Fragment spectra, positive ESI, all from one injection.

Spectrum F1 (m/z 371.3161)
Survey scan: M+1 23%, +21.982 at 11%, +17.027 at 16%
strong (>30%): 101.0603 [C5H9O2+] 111.0446 [C6H7O2+] 129.0550 [C6H9O3+] 147.0656 [C6H11O4+]
medium (5-30%): 55.0553 [C4H7+] 57.0710 [C4H9+] 71.0866 [C5H11+]
weak (<5%): 83.0502 [C5H7O+] 128.9813 304.6884
Interpretation: [M+H]+, C22H42O4, CCCCC(CC)COC(=O)CCCCC(=O)OCC(CC)CCCC, Di(2-ethylhexyl) adipate [level 2]. Compound class: Lipids and lipid-like molecules / Fatty Acyls. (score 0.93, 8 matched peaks). It comes off at 0.1 min. Energy setting: 30.

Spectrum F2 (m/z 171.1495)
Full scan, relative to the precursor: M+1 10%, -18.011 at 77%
strong (>30%): 72.0454 [C3H6NO+ (loss of C6H13N)] 89.0717 [C3H9N2O+ (loss of C6H10)] 171.1493 [C9H19N2O+ precursor]
medium (5-30%): 83.0862 [C6H11+ (loss of C3H8N2O)]
weak (<5%): 55.0554 105.1246
Interpretation: C9H19N2O+; most likely C9H18N2O as [M+H]+. No structure assigned. It comes off at 0.2 min. Energy setting: 30.
Candidates for C9H18N2O [M+H]+, with the chance of each: 3-Cyclohexyl-1,1-dimethylurea, CN(C)C(=O)NC1CCCCC1 28%; not listed 72%

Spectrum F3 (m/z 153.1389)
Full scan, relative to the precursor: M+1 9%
strong (>30%): 153.1388 [C9H17N2+ precursor]
weak (<5%): 83.0614 [C4H7N2+ (loss of C5H10)] 111.0810 124.0997 145.8770
Interpretation: Composition C9H17N2+; not identified further. It comes off at 0.2 min. Energy setting: 30.

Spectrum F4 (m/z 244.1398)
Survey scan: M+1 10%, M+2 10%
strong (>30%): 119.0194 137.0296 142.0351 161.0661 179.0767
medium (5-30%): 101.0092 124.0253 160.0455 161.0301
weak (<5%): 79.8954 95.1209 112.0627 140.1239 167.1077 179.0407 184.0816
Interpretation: Unknown. It comes off at 0.2 min. Energy setting: 30.

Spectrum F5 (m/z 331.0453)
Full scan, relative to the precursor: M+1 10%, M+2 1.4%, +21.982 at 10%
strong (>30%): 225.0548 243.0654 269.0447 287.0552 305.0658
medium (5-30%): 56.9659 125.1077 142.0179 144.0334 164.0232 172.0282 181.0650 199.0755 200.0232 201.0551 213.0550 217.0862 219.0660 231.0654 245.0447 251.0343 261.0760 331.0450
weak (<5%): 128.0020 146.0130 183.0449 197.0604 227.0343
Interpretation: No annotation. It comes off at 0.2 min. Energy setting: 30.

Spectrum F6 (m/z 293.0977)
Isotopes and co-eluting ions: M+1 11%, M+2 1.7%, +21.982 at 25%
strong (>30%): 132.0658 [C5H10NO3+] 160.0607 [C6H10NO4+]
medium (5-30%): 88.0399 [C3H6NO2+] 293.0984 [C10H17N2O8+ precursor]
weak (<5%): 86.0608 [C4H8NO+] 114.0552 [C5H8NO2+] 247.0934 [C9H15N2O6+ (loss of CH2O2)]
Interpretation: [M+H]+ of EDTA (C10H16N2O8); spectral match. C(C(=O)O)N(CCN(CC(=O)O)CC(=O)O)CC(=O)O. Belongs to Carboxylic acids and derivatives. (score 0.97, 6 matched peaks). It comes off at 0.2 min. Energy setting: 30.

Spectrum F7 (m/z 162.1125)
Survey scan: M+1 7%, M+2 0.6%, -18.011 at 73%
strong (>30%): 162.1126 [C7H16NO3+ precursor]
medium (5-30%): 60.0818 [C3H10N+] 103.0395 [C4H7O3+ (loss of C3H9N)]
weak (<5%): 85.0292 [C4H5O2+ (loss of C3H11NO)] 102.0919 [C5H12NO+ (loss of C2H4O2)]
Interpretation: Composition C7H16NO3+; not identified further. It comes off at 0.2 min. Energy setting: 30.

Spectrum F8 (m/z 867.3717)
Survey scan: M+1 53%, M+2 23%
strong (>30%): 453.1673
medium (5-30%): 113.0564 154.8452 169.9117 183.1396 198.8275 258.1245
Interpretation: Unknown. It comes off at 0.5 min. Energy setting: 30.

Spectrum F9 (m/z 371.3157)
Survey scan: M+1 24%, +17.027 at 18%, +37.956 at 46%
strong (>30%): 101.0604 [C5H9O2+] 111.0447 [C6H7O2+] 129.0550 [C6H9O3+] 147.0653 [C6H11O4+]
medium (5-30%): 57.0710 [C4H9+] 71.0866 [C5H11+] 83.0501 [C5H7O+]
weak (<5%): 55.0552 [C4H7+] 196.9409 348.2603
Interpretation: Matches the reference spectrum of Di(2-ethylhexyl) adipate. Formula C22H42O4, ion [M+H]+, structure CCCCC(CC)COC(=O)CCCCC(=O)OCC(CC)CCCC. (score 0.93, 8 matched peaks). It comes off at 0.6 min. Energy setting: 30.

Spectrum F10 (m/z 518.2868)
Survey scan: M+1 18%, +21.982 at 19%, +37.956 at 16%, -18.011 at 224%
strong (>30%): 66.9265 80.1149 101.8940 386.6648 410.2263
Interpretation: Unknown. It comes off at 0.6 min. Energy setting: 30.

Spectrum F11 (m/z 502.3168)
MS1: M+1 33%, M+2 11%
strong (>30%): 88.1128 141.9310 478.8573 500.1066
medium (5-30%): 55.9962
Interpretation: Unknown. It comes off at 0.7 min. Energy setting: 30.

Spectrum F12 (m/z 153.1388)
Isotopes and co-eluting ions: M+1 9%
strong (>30%): 153.1388 [C9H17N2+ precursor]
weak (<5%): 83.0610 [C4H7N2+ (loss of C5H10)] 90.0425 97.0768 [C5H9N2+ (loss of C4H8)] 110.0839 111.0809 113.1208 120.0231 124.1001 144.0943
Interpretation: Composition C9H17N2+; not identified further. It comes off at 0.7 min. Energy setting: 30.

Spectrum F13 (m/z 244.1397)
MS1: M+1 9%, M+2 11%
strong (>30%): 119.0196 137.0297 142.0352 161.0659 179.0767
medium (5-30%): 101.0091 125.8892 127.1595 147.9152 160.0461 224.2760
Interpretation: Unassigned. It comes off at 0.7 min. Energy setting: 30.

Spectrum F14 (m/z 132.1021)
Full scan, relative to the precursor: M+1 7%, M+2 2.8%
strong (>30%): 86.0973 [C5H12N+ (loss of CH2O2)]
weak (<5%): 69.0708 [C5H9+ (loss of CH5NO2)] 72.0818 [C4H10N+ (loss of C2H4O2)] 90.0922 [C4H12NO+ (loss of C2H2O)] 132.1022 [C6H14NO2+ precursor]
Interpretation: C6H14NO2+; most likely C6H13NO2 as [M+H]+. No structure assigned. It comes off at 0.8 min. Energy setting: 30.
Candidates for C6H13NO2 [M+H]+, with the chance of each: Leucine, CC(C)CC(N)C(=O)O 27%; Isoleucine, CCC(C)C(N)C(=O)O 15%; not listed 58%

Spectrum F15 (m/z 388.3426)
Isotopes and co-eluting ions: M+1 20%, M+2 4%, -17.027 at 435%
strong (>30%): 71.0864 [C5H11+] 101.0604 [C5H9O2+] 111.0446 [C6H7O2+] 129.0552 [C6H9O3+] 147.0655 [C6H11O4+]
medium (5-30%): 97.9737 98.0824 192.0614
Interpretation: Composition C22H46NO4+; not identified further. Class: Fatty Acyls. It comes off at 1.0 min. Energy setting: 30.

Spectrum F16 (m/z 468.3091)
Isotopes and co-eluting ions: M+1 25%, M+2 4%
strong (>30%): 104.1077 [C5H14NO+] 184.0737 [C5H15NO4P+]
medium (5-30%): 86.0972 [C5H12N+] 285.2439 [C17H33O3+] 450.2961 468.3094 [C22H47NO7P+ precursor]
weak (<5%): 387.3249
Interpretation: lysophosphatidylcholine; LPC 14:0; C22H46NO7P; [M+H]+. It comes off at 1.0 min. Energy setting: 30.

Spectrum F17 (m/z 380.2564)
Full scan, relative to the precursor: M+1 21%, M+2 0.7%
strong (>30%): 264.2689
medium (5-30%): 82.0660 [C5H8N+]
weak (<5%): 93.0706 [C7H9+] 95.0862 [C7H11+] 120.0477 135.1177 [C10H15+] 240.7928 316.6718
Interpretation: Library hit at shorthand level: SPBP 18:1;O2 | C18H38NO5P | [M+H]+. Only the carbons, unsaturation and extra oxygens of the chain are known. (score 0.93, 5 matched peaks). It comes off at 1.1 min. Energy setting: 30.

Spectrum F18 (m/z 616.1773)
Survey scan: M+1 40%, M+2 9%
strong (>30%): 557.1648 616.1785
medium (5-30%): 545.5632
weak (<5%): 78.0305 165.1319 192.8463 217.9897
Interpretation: Not annotated. It comes off at 1.1 min. Energy setting: 30.

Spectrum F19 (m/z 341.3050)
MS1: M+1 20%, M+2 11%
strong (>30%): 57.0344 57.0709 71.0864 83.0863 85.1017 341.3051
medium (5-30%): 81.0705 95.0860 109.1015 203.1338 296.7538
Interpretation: Not annotated. It comes off at 1.4 min. Energy setting: 30.

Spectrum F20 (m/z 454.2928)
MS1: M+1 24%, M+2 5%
strong (>30%): 313.2740
medium (5-30%): 57.0710 [C4H9+] 71.0866 [C5H11+] 85.1021 [C6H13+] 95.0863 [C7H11+] 109.1017 [C8H13+] 257.2479
weak (<5%): 57.0346 81.0707 [C6H9+] 83.0864 239.2372
Interpretation: Fragments are those of a lysophosphatidylethanolamine. Mass fits LPE 16:0, C21H44NO7P, as [M+H]+. It comes off at 1.4 min. Energy setting: 30.

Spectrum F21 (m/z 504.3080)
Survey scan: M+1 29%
strong (>30%): 363.2891
medium (5-30%): 62.0612 [C2H8NO+] 68.9470 85.9285 95.0862 [C7H11+] 335.1212 495.2409
Interpretation: lysophosphatidylethanolamine; LPE 20:3; C25H46NO7P; [M+H]+. It comes off at 1.4 min. Energy setting: 30.

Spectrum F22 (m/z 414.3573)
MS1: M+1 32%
strong (>30%): 85.0293 [C4H5O2+] 414.3578 [C24H48NO4+ precursor]
medium (5-30%): 60.0819 [C3H10N+] 355.2863 [C21H39O4+ (loss of C3H9N)]
Interpretation: acylcarnitine; CAR 17:0; C24H47NO4; [M+H]+. It comes off at 1.5 min. Energy setting: 30.

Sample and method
Sample origin: Homo sapiens
Acquired on: Thermo Q Exactive Orbitrap
Extract: methanol
Material: whole blood
Clinical group: healthy control
Method: reversed-phase C18, positive mode
Run details: disease state: Healthy control; sample source: Whole blood
Title: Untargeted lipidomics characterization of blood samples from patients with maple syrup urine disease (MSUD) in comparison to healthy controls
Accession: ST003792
